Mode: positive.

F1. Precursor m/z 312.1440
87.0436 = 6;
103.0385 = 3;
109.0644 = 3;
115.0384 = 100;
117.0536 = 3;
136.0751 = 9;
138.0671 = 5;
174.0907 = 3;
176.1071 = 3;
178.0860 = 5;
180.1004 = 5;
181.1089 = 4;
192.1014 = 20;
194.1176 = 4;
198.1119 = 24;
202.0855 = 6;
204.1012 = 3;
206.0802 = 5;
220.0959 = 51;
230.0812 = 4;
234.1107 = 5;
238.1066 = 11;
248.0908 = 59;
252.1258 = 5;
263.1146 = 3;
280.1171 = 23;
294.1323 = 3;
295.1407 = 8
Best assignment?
C15H22NO6+; most likely C15H21NO6 as [M+H]+. No structure assigned. Confidence 0.83. Elutes at 420 s.

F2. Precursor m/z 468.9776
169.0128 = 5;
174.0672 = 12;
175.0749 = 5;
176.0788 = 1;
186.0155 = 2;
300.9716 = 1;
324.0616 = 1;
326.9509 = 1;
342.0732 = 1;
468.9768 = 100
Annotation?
Not annotated. Elutes at 422 s.

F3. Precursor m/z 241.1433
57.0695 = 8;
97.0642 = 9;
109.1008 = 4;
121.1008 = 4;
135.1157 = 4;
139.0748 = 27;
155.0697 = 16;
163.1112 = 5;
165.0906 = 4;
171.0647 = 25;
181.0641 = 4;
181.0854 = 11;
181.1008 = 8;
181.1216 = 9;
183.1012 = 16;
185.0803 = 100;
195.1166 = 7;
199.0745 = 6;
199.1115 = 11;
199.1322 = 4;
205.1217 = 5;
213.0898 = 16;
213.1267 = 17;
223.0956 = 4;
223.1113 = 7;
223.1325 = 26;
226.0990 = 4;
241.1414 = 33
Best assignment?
C13H21O4+; most likely C13H20O4 as [M+H]+. No structure assigned. Confidence 0.85. Elutes at 452 s.

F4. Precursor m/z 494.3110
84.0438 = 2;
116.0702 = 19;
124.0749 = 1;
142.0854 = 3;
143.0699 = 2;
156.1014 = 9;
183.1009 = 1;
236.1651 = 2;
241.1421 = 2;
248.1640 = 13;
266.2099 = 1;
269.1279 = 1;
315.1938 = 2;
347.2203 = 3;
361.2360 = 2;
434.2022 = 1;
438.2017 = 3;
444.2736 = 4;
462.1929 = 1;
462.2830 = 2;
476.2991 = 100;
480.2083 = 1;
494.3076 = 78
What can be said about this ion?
Composition C27H44NO7+; not identified further. Confidence 1.00. Elutes at 468 s.

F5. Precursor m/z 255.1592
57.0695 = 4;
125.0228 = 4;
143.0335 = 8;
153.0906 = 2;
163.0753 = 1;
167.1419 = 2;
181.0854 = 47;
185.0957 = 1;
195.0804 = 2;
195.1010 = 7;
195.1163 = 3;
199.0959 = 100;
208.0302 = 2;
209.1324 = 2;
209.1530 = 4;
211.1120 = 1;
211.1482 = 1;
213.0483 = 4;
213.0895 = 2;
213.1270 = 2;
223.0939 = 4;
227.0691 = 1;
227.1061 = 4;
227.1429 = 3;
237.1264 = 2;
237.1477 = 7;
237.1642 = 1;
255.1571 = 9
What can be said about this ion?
C14H23O4+; most likely C14H22O4 as [M+H]+. No structure assigned. Confidence 0.94. Elutes at 471 s.
Structure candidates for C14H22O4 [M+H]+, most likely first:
  dibutyl hex-3-ynedioate, CCCCOC(=O)CC#CCC(=O)OCCCC: 0.06
  dibutyl 2,3-dimethylidenebutanedioate, C=C(C(=C)C(=O)OCCCC)C(=O)OCCCC: 0.05
  something else: 0.89

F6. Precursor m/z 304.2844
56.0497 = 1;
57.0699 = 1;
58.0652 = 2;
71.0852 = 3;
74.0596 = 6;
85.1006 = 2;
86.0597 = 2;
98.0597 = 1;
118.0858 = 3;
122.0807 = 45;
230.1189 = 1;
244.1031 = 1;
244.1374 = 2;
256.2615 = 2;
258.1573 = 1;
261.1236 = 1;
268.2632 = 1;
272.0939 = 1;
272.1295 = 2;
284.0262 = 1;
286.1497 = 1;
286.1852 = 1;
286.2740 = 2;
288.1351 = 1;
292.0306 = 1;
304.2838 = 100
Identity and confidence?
C17H38NO3+; most likely C17H37NO3 as [M+H]+. No structure assigned. Confidence 0.77. Elutes at 472 s.
Structure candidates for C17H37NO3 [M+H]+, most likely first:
  N,N-bis(2-hydroxyethyl)tridecan-1-amine oxide, CCCCCCCCCCCCC[N+]([O-])(CCO)CCO: 0.51
  CCCCCCCCCCCC(C)[N+]([O-])(CCO)CCO (in silico): 0.03
  something else: 0.46

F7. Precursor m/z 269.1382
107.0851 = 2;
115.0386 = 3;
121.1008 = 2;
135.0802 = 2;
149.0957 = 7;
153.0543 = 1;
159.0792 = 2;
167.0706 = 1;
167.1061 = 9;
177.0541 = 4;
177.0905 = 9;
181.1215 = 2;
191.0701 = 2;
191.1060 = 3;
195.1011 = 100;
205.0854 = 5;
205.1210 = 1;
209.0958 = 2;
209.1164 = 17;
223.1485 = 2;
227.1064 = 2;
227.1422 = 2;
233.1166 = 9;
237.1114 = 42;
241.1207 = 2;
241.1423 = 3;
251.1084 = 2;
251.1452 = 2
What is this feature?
C14H21O5+; most likely C14H20O5 as [M+H]+. No structure assigned. Confidence 0.94. Elutes at 475 s.

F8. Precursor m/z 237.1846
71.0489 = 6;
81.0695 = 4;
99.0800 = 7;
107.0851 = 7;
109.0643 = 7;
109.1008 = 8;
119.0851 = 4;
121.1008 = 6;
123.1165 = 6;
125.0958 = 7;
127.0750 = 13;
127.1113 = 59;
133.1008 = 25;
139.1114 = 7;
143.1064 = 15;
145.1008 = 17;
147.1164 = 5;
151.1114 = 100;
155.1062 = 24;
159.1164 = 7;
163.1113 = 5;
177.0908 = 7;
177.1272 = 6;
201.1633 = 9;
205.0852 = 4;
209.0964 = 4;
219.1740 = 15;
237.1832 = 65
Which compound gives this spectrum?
Composition C15H25O2+; not identified further. Confidence 1.00. Elutes at 480 s.

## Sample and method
Source given for the study: environmental samples
MS platform: LTQ Orbitrap Elite
Study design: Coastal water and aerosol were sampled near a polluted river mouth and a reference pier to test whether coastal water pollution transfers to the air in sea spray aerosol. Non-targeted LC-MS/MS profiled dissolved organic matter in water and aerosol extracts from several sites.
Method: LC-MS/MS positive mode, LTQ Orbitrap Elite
Material: seawater or river water
Latitude and longitude as deposited: 32.87 N, 117.26 W
Setting: pier ocean water
Extract: PPL solid-phase extraction
Title: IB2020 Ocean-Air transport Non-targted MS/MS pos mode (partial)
